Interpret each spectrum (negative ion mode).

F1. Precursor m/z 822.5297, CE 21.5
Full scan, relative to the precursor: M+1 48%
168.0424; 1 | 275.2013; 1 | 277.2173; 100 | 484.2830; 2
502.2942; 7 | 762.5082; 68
[M+HCOO]- of PC 18:3_18:3, C44H76NO8P (rule-based lipid annotation). Observed at 10.2 min.
Peak assignments: 277.2173 C18H29O2- | 502.2942 C25H45NO7P- | 762.5082 C43H73NO8P- loss of C2H4O2

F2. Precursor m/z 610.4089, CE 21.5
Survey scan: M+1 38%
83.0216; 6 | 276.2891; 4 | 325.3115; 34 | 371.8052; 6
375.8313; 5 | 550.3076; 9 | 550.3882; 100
lysophosphatidylcholine; LPC 21:0; C29H60NO7P; [M+HCOO]-. Observed at 8.2 min.
Peak assignments: 325.3115 C21H41O2- | 550.3882 C28H57NO7P- loss of C2H4O2

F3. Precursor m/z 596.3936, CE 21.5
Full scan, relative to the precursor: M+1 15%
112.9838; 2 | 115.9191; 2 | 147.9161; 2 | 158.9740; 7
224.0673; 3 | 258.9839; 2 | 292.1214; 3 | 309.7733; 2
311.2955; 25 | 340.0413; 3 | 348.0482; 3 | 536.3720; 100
lysophosphatidylcholine; LPC 20:0; C28H58NO7P; [M+HCOO]-. Observed at 7.1 min.
Peak assignments: 311.2955 C20H39O2- | 536.3720 C27H55NO7P- loss of C2H4O2

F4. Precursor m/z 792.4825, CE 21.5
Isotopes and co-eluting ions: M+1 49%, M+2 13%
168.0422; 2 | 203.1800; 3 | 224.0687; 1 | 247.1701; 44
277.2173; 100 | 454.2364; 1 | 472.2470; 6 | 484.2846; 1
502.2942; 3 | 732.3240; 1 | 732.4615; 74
Fragments are those of a phosphatidylcholine. Mass fits PC 16:4_18:3, C42H70NO8P, as [M+HCOO]-. Observed at 8.3 min.
Peak assignments: 247.1701 C16H23O2- | 277.2173 C18H29O2- | 472.2470 C23H39NO7P- | 732.4615 C41H67NO8P- loss of C2H4O2

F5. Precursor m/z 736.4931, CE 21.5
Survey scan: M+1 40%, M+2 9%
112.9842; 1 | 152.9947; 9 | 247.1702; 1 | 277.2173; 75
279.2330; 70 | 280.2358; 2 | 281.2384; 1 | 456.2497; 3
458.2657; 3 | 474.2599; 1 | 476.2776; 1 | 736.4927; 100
C41H71NO8P-; most likely C41H72NO8P as [M-H]-. No structure assigned. Likely class: Glycerophospholipids. Observed at 9.4 min.
Peak assignments: 277.2173 C18H29O2- | 279.2330 C18H31O2- | 736.4927 precursor

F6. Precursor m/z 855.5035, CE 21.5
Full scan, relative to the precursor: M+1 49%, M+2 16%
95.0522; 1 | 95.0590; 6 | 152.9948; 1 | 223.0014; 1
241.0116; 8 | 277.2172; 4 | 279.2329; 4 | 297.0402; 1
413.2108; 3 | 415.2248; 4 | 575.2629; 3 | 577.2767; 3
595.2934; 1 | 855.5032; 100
Fragments are those of a phosphatidylinositol. Mass fits PI 18:2_18:3, C45H77O13P, as [M-H]-. Observed at 10.3 min.
Peak assignments: 223.0014 C6H8O7P- | 241.0116 C6H10O8P- | 277.2172 C18H29O2- | 279.2329 C18H31O2- | 297.0402 C16H9O6- | 413.2108 C21H34O6P- | 415.2248 C21H36O6P- | 575.2629 C27H44O11P- | 577.2767 C27H46O11P- | 855.5032 precursor

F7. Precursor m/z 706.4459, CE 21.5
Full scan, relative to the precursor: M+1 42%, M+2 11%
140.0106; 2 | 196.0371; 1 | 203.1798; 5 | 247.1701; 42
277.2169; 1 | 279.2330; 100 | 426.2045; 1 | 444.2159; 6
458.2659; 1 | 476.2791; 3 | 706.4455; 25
Level 3: PE 16:4_18:2 | C39H66NO8P | [M-H]-. Observed at 9.7 min.
Peak assignments: 203.1798 C15H23- | 247.1701 C16H23O2- | 279.2330 C18H31O2- | 444.2159 C21H35NO7P- | 706.4455 precursor

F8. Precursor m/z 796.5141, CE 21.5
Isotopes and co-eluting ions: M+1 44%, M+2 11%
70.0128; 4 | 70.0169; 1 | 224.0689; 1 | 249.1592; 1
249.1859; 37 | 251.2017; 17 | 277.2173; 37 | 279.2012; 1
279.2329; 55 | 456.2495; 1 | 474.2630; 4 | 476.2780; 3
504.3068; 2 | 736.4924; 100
[M+HCOO]- of PC 34:5, C42H74NO8P (rule-based lipid annotation). Observed at 9.9 min.
Peak assignments: 249.1859 C16H25O2- | 251.2017 C16H27O2- | 277.2173 C18H29O2- | 279.2329 C18H31O2- | 474.2630 C23H41NO7P- | 736.4924 C41H71NO8P- loss of C2H4O2

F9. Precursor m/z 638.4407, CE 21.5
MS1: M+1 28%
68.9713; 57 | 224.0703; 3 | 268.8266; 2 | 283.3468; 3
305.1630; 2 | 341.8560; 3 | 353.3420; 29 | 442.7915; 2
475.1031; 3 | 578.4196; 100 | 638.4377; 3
[M+HCOO]- of LPC 23:0, C31H64NO7P (rule-based lipid annotation). Observed at 10.0 min.
Peak assignments: 353.3420 C23H45O2- | 578.4196 C30H61NO7P- loss of C2H4O2 | 638.4377 precursor

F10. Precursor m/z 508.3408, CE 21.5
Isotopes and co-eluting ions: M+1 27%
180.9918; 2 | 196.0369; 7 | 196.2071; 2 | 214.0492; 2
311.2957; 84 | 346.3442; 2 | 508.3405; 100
Lipid: LPE 20:0 (C25H52NO7P, [M-H]-). Observed at 7.3 min.
Peak assignments: 311.2957 C20H39O2- | 508.3405 precursor

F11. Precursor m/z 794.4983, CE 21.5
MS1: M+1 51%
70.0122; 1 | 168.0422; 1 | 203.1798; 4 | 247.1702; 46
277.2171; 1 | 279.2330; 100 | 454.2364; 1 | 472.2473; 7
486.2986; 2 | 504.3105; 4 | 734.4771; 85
[M+HCOO]- of PC 16:4_18:2, C42H72NO8P (rule-based lipid annotation). Observed at 9.4 min.
Peak assignments: 247.1702 C16H23O2- | 279.2330 C18H31O2- | 472.2473 C23H39NO7P- | 734.4771 C41H69NO8P- loss of C2H4O2

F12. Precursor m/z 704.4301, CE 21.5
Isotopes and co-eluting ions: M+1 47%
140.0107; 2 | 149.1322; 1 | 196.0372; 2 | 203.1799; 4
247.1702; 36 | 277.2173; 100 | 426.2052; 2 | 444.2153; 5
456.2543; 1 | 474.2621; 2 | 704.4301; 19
PE 16:4_18:3, C39H64NO8P, [M-H]-; phosphatidylethanolamine by its class-specific fragments. Chain lengths come from the fragments; sn-positions and double-bond positions are open. Observed at 8.7 min.
Peak assignments: 203.1799 C15H23- | 247.1702 C16H23O2- | 277.2173 C18H29O2- | 444.2153 C21H35NO7P- | 704.4301 precursor

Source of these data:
Organism: Solanum lycopersicum
Instrument: Thermo Q Exactive Plus Orbitrap
Extract: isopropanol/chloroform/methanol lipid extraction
Method: C30 reversed phase, negative mode
Material: roots
Strain: Moneymaker
Treatment: hypoxia (48 h waterlogging)
Sample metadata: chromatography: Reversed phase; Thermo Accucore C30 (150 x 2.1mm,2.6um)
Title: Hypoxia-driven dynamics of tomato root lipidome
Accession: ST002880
